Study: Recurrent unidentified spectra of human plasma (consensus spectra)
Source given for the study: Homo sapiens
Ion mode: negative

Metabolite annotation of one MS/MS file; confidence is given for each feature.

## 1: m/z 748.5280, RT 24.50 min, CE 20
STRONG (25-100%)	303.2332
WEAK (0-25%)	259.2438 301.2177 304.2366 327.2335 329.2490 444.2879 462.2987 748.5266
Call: Likely formula C43H76NO7P ([M-H]-, ion C43H75NO7P-). Likely class: Glycerophospholipids. Confidence 0.97.
Peak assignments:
m/z 303.2332 C20H31O2-
m/z 329.2490 C22H33O2-
m/z 462.2987 C23H45NO6P-
m/z 748.5266 C43H75NO7P- (precursor)

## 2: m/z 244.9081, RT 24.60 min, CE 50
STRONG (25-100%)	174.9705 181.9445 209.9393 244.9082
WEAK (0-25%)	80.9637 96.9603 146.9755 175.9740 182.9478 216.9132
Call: Likely formula C8HCl3N2O ([M-H]-, ion C8Cl3N2O-). Confidence 0.95.
Chance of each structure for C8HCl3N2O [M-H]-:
N#Cc1c(O)c(Cl)c(Cl)c(C#N)c1Cl, p=51%
3,4,6-trichloro-5-hydroxybenzene-1,2-dicarbonitrile, N#Cc1c(Cl)c(O)c(Cl)c(Cl)c1C#N, p=8%
N#Cc1c(O)c(Cl)c(C#N)c(Cl)c1Cl (in silico), p=4%
other, p=37%

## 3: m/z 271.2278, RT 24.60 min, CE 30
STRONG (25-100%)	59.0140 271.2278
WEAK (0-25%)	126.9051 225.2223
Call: Ion formula C16H31O3-; adduct and structure open. Confidence 1.00.
Peak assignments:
m/z 59.0140 C2H3O2-
m/z 225.2223 C15H29O-
m/z 271.2278 C16H31O3- (precursor)

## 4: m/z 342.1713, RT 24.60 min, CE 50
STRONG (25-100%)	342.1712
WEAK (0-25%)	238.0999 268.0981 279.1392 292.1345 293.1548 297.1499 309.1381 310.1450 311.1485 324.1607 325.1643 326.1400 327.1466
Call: Likely formula C20H25NO4 ([M-H]-, ion C20H24NO4-). Confidence 0.98.
Peak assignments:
m/z 268.0981 C16H14NO3-
m/z 279.1392 C19H19O2-
m/z 292.1345 C19H18NO2-
m/z 297.1499 C19H21O3-
m/z 310.1450 C19H20NO3-
m/z 324.1607 C20H22NO3-
m/z 326.1400 C19H20NO4-
m/z 327.1466 C19H21NO4-•
m/z 342.1712 C20H24NO4- (precursor)

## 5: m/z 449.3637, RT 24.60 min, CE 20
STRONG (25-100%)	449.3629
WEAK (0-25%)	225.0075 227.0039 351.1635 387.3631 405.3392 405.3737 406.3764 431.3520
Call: Likely formula C28H50O4 ([M-H]-, ion C28H49O4-). Likely class: Fatty Acyls. Confidence 0.96.
Chance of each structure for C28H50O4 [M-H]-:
CCCCCCCCCCCCCCCCC1(C(=O)O)CC=CCC1(CC(C)C)C(=O)O, p=6%
1-heptadecyl-2-propylcyclohex-4-ene-1,2-dicarboxylic acid, CCCCCCCCCCCCCCCCCC1(C(=O)O)CC=CCC1(CCC)C(=O)O, p=3%
other, p=91%
Peak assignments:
m/z 387.3631 C27H47O-
m/z 405.3737 C27H49O2-
m/z 431.3520 C28H47O3-
m/z 449.3629 C28H49O4- (precursor)

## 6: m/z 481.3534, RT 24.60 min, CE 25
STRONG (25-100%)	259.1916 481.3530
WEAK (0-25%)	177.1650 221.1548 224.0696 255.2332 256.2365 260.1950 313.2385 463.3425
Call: Likely formula C28H50O6 ([M-H]-, ion C28H49O6-). Confidence 0.73.
Peak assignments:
m/z 255.2332 C16H31O2-
m/z 259.1916 C14H27O4-
m/z 481.3530 C28H49O6- (precursor)

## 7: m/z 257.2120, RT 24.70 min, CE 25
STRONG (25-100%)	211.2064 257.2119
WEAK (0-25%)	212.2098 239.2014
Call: Ion formula C15H29O3-; adduct and structure open. Confidence 1.00.
Peak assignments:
m/z 211.2064 C14H27O-
m/z 257.2119 C15H29O3- (precursor)

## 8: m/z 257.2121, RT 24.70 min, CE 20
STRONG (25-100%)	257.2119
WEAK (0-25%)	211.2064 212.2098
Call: Ion formula C15H29O3-; adduct and structure open. Likely class: Fatty Acyls. Confidence 1.00.
Peak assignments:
m/z 211.2064 C14H27O-
m/z 257.2119 C15H29O3- (precursor)

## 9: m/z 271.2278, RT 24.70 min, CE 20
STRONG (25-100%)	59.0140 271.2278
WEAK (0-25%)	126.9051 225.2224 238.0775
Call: Ion formula C16H31O3-; adduct and structure open. Confidence 0.99.
Peak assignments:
m/z 59.0140 C2H3O2-
m/z 271.2278 C16H31O3- (precursor)

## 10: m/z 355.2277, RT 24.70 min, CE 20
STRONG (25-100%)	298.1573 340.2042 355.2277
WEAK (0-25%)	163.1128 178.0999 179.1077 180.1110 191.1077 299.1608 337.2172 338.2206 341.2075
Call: Likely formula C23H32O3 ([M-H]-, ion C23H31O3-). Likely class: Benzene and substituted derivatives. Confidence 0.99.
Peak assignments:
m/z 179.1077 C11H15O2-
m/z 191.1077 C12H15O2-
m/z 298.1573 C19H22O3-•
m/z 337.2172 C23H29O2-
m/z 340.2042 C22H28O3-•
m/z 355.2277 C23H31O3- (precursor)

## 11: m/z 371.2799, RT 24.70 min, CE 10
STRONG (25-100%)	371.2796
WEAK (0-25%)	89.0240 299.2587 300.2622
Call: Likely formula C21H40O5 ([M-H]-, ion C21H39O5-). Confidence 1.00.
Chance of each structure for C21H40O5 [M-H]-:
2-(18-hydroxyoctadecanoyloxy)propanoic acid, CC(OC(=O)CCCCCCCCCCCCCCCCCO)C(=O)O, p=12%
CCCCCCC(O)CCCCCCCCCCC(=O)OC(C)C(=O)O (in silico), p=4%
CCCCCCCCCCCCCCCCC(OC(=O)C(C)O)C(=O)O (in silico), p=3%
other, p=81%
Peak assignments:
m/z 89.0240 C3H5O3-
m/z 299.2587 C18H35O3-
m/z 371.2796 C21H39O5- (precursor)

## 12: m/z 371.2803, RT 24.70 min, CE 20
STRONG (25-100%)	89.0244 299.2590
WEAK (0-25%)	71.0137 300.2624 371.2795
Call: Likely formula C21H40O5 ([M-H]-, ion C21H39O5-). Confidence 1.00.
Chance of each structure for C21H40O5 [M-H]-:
2-(18-hydroxyoctadecanoyloxy)propanoic acid, CC(OC(=O)CCCCCCCCCCCCCCCCCO)C(=O)O, p=12%
CCCCCCC(O)CCCCCCCCCCC(=O)OC(C)C(=O)O (in silico), p=4%
CCCCCCCCCCCCCCCCC(OC(=O)C(C)O)C(=O)O (in silico), p=3%
other, p=81%
Peak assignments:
m/z 89.0244 C3H5O3-
m/z 299.2590 C18H35O3-
m/z 371.2795 C21H39O5- (precursor)

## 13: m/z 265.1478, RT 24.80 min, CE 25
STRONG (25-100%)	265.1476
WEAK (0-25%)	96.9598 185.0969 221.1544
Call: Likely formula C12H26O4S ([M-H]-, ion C12H25O4S-). Likely class: Organic sulfuric acids and derivatives. Confidence 0.96.
Chance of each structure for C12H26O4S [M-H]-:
Dodecyl sulfate, CCCCCCCCCCCCOS(=O)(=O)O, p=26%
dodecan-5-yl hydrogen sulfate, CCCCCCCC(CCCC)OS(=O)(=O)O, p=5%
dodecan-4-yl hydrogen sulfate, CCCCCCCCC(CCC)OS(=O)(=O)O, p=4%
dodecan-6-yl hydrogen sulfate, CCCCCCC(CCCCC)OS(=O)(=O)O, p=4%
other, p=61%
Peak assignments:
m/z 96.9598 HO4S-
m/z 265.1476 C12H25O4S- (precursor)

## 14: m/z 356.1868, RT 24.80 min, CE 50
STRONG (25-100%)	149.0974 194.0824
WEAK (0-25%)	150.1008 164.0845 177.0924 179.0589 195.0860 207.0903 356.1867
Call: Likely formula C21H27NO4 ([M-H]-, ion C21H26NO4-). Likely class: Benzene and substituted derivatives. Confidence 0.99.
Peak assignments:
m/z 149.0974 C10H13O-
m/z 194.0824 C10H12NO3-
m/z 356.1867 C21H26NO4- (precursor)

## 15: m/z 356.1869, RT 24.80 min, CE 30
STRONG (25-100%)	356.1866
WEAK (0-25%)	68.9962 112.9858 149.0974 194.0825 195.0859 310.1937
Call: Likely formula C21H27NO4 ([M-H]-, ion C21H26NO4-). Confidence 0.99.
Peak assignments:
m/z 149.0974 C10H13O-
m/z 194.0825 C10H12NO3-
m/z 356.1866 C21H26NO4- (precursor)

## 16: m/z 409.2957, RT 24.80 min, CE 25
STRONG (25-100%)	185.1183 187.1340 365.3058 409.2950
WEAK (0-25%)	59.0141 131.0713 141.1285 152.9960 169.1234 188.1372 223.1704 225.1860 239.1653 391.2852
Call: Likely formula C24H42O5 ([M-H]-, ion C24H41O5-). Confidence 0.95.
Chance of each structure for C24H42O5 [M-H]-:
3-(3-hydroxytetradec-2-enoyloxy)dec-2-enoic acid, CCCCCCCCCCCC(O)=CC(=O)OC(=CC(=O)O)CCCCCCC, p=11%
CCCCCCCCC12CCCCC1(CCCCCCCC)C(=O)OOOC2=O, p=6%
other, p=83%
Peak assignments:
m/z 59.0141 C2H3O2-
m/z 131.0713 C6H11O3-
m/z 141.1285 C9H17O-
m/z 169.1234 C10H17O2-
m/z 185.1183 C10H17O3-
m/z 187.1340 C10H19O3-
m/z 223.1704 C14H23O2-
m/z 225.1860 C14H25O2-
m/z 239.1653 C14H23O3-
m/z 365.3058 C23H41O3-
m/z 391.2852 C24H39O4-
m/z 409.2950 C24H41O5- (precursor)

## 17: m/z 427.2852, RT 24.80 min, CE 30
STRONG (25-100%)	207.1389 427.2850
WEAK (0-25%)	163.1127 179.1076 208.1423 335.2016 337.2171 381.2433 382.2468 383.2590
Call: Likely formula C27H40O4 ([M-H]-, ion C27H39O4-). Confidence 0.99.
Peak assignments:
m/z 163.1127 C11H15O-
m/z 207.1389 C13H19O2-
m/z 337.2171 C23H29O2-
m/z 381.2433 C25H33O3-
m/z 427.2850 C27H39O4- (precursor)

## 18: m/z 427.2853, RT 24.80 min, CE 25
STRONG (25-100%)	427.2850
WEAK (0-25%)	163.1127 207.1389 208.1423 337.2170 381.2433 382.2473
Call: Likely formula C27H40O4 ([M-H]-, ion C27H39O4-). Confidence 0.99.
Peak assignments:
m/z 163.1127 C11H15O-
m/z 207.1389 C13H19O2-
m/z 381.2433 C25H33O3-
m/z 427.2850 C27H39O4- (precursor)

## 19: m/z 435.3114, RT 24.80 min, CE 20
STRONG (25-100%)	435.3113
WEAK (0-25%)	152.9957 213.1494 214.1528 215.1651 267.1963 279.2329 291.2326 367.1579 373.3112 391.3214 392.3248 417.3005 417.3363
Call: Likely formula C26H44O5 ([M-H]-, ion C26H43O5-). Confidence 0.97.
Peak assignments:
m/z 213.1494 C12H21O3-
m/z 215.1651 C12H23O3-
m/z 267.1963 C16H27O3-
m/z 279.2329 C18H31O2-
m/z 291.2326 C19H31O2-
m/z 373.3112 C25H41O2-
m/z 391.3214 C25H43O3-
m/z 417.3005 C26H41O4-
m/z 435.3113 C26H43O5- (precursor)

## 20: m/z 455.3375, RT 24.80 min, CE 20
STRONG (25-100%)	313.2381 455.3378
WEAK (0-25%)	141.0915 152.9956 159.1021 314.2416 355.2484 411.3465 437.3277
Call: Likely formula C26H48O6 ([M-H]-, ion C26H47O6-). Confidence 0.94.
Peak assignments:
m/z 141.0915 C8H13O2-
m/z 313.2381 C18H33O4-
m/z 455.3378 C26H47O6- (precursor)

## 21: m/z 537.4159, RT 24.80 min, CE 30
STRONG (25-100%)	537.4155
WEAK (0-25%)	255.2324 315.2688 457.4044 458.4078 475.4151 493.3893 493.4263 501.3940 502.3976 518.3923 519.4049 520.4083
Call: Likely formula C32H58O6 ([M-H]-, ion C32H57O6-). Confidence 0.96.
Chance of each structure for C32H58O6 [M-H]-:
13,20-dioxodotriacontanedioic acid, O=C(O)CCCCCCCCCCCC(=O)CCCCCCC(=O)CCCCCCCCCCCC(=O)O, p=15%
other, p=85%
Peak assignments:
m/z 315.2688 C22H35O-
m/z 457.4044 C31H53O2-
m/z 493.3893 C30H53O5-
m/z 501.3940 C32H53O4-
m/z 519.4049 C32H55O5-
m/z 537.4155 C32H57O6- (precursor)

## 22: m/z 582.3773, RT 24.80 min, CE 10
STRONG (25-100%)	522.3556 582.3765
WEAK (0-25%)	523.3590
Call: Ion formula C28H57NO9P-; adduct and structure open. Confidence 0.97.
Peak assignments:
m/z 522.3556 C26H53NO7P-
m/z 582.3765 C28H57NO9P- (precursor)

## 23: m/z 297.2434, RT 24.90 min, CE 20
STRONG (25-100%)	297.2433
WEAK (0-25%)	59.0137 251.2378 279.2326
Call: Ion formula C18H33O3-; adduct and structure open. Confidence 1.00.
Peak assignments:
m/z 59.0137 C2H3O2-
m/z 251.2378 C17H31O-
m/z 279.2326 C18H31O2-
m/z 297.2433 C18H33O3- (precursor)

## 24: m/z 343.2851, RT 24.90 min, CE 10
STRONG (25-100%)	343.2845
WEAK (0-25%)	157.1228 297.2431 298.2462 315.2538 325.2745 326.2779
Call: Likely formula C20H40O4 ([M-H]-, ion C20H39O4-). Confidence 0.96.
Chance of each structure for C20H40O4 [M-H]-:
9-ethoxy-10-hydroxyoctadecanoic acid, CCCCCCCCC(O)C(CCCCCCCC(=O)O)OCC, p=7%
ethyl 10,18-dihydroxyoctadecanoate, CCOC(=O)CCCCCCCCC(O)CCCCCCCCO, p=5%
CC(O)C(O)CCCCCCCCCCCCCCCCC(=O)O (in silico), p=4%
CCCCCCCCC(OCC)C(O)CCCCCCCC(=O)O (in silico), p=3%
other, p=81%
Peak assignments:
m/z 157.1228 C9H17O2-
m/z 297.2431 C18H33O3-
m/z 315.2538 C18H35O4-
m/z 325.2745 C20H37O3-
m/z 343.2845 C20H39O4- (precursor)

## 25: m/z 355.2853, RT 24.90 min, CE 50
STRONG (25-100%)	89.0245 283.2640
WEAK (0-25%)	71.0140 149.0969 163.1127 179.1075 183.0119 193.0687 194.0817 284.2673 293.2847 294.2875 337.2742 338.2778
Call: Ion formula C21H39O4-; adduct and structure open. Confidence 1.00.
Peak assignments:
m/z 71.0140 C3H3O2-
m/z 89.0245 C3H5O3-
m/z 149.0969 C10H13O-
m/z 163.1127 C11H15O-
m/z 179.1075 C11H15O2-
m/z 283.2640 C18H35O2-
m/z 293.2847 C20H37O-
m/z 337.2742 C21H37O3-

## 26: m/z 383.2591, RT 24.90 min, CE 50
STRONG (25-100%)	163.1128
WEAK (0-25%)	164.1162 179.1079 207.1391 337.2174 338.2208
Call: Likely formula C25H36O3 ([M-H]-, ion C25H35O3-). Confidence 0.95.
Peak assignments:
m/z 163.1128 C11H15O-
m/z 179.1079 C11H15O2-
m/z 207.1391 C13H19O2-
m/z 337.2174 C23H29O2-

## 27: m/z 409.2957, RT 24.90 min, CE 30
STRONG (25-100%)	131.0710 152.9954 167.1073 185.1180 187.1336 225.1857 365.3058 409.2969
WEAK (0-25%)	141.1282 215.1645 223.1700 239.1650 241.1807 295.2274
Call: Likely formula C24H42O5 ([M-H]-, ion C24H41O5-). Confidence 0.94.
Chance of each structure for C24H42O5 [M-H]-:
3-(3-hydroxytetradec-2-enoyloxy)dec-2-enoic acid, CCCCCCCCCCCC(O)=CC(=O)OC(=CC(=O)O)CCCCCCC, p=11%
CCCCCCCCC12CCCCC1(CCCCCCCC)C(=O)OOOC2=O, p=6%
other, p=83%
Peak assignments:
m/z 131.0710 C6H11O3-
m/z 141.1282 C9H17O-
m/z 167.1073 C10H15O2-
m/z 185.1180 C10H17O3-
m/z 187.1336 C10H19O3-
m/z 215.1645 C12H23O3-
m/z 223.1700 C14H23O2-
m/z 225.1857 C14H25O2-
m/z 239.1650 C14H23O3-
m/z 241.1807 C14H25O3-
m/z 295.2274 C18H31O3-
m/z 365.3058 C23H41O3-
m/z 409.2969 C24H41O5- (precursor)

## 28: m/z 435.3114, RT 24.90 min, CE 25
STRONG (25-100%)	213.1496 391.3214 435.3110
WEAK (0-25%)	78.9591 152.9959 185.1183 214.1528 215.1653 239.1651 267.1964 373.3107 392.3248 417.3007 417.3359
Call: Likely formula C26H44O5 ([M-H]-, ion C26H43O5-). Confidence 0.97.
Peak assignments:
m/z 185.1183 C10H17O3-
m/z 213.1496 C12H21O3-
m/z 215.1653 C12H23O3-
m/z 239.1651 C14H23O3-
m/z 267.1964 C16H27O3-
m/z 373.3107 C25H41O2-
m/z 391.3214 C25H43O3-
m/z 417.3007 C26H41O4-
m/z 435.3110 C26H43O5- (precursor)

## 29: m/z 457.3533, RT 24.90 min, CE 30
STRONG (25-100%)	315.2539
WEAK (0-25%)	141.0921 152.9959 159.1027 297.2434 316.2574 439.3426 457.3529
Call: Likely formula C26H50O6 ([M-H]-, ion C26H49O6-). Confidence 0.85.
Peak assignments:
m/z 141.0921 C8H13O2-
m/z 315.2539 C18H35O4-
m/z 457.3529 C26H49O6- (precursor)

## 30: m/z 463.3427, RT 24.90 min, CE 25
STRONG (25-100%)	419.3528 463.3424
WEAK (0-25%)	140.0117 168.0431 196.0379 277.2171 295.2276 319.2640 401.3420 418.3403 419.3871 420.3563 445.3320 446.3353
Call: Likely formula C28H48O5 ([M-H]-, ion C28H47O5-). Confidence 1.00.
Peak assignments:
m/z 401.3420 C27H45O2-
m/z 419.3528 C27H47O3-
m/z 445.3320 C28H45O4-
m/z 463.3424 C28H47O5- (precursor)

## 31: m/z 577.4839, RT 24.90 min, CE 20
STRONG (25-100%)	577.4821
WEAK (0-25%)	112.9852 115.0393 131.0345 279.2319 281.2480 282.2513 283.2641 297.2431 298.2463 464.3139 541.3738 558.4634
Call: Ion formula probably C36H65O5-. Confidence 0.90.
Peak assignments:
m/z 115.0393 C5H7O3-
m/z 131.0345 C5H7O4-
m/z 279.2319 C18H31O2-
m/z 281.2480 C18H33O2-
m/z 283.2641 C18H35O2-
m/z 297.2431 C18H33O3-
m/z 577.4821 C36H65O5- (precursor)

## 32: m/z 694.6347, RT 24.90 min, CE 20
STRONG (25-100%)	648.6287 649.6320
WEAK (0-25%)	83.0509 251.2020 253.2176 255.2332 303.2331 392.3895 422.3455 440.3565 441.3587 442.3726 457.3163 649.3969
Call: Ion formula C43H84NO5-; adduct and structure open. Confidence 0.98.
Peak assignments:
m/z 83.0509 C5H7O-
m/z 253.2176 C16H29O2-
m/z 303.2331 C20H31O2-
m/z 648.6287 C42H82NO3-

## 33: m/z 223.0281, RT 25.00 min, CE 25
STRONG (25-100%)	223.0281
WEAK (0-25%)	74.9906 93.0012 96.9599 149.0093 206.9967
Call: Precursor ion composition C7H11O6S-; no structure assigned.
Peak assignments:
m/z 74.9906 C2H3OS-
m/z 93.0012 C2H5O2S-
m/z 96.9599 HO4S-
m/z 149.0093 C4H5O6-
m/z 206.9967 C6H7O6S-
m/z 223.0281 C7H11O6S- (precursor)
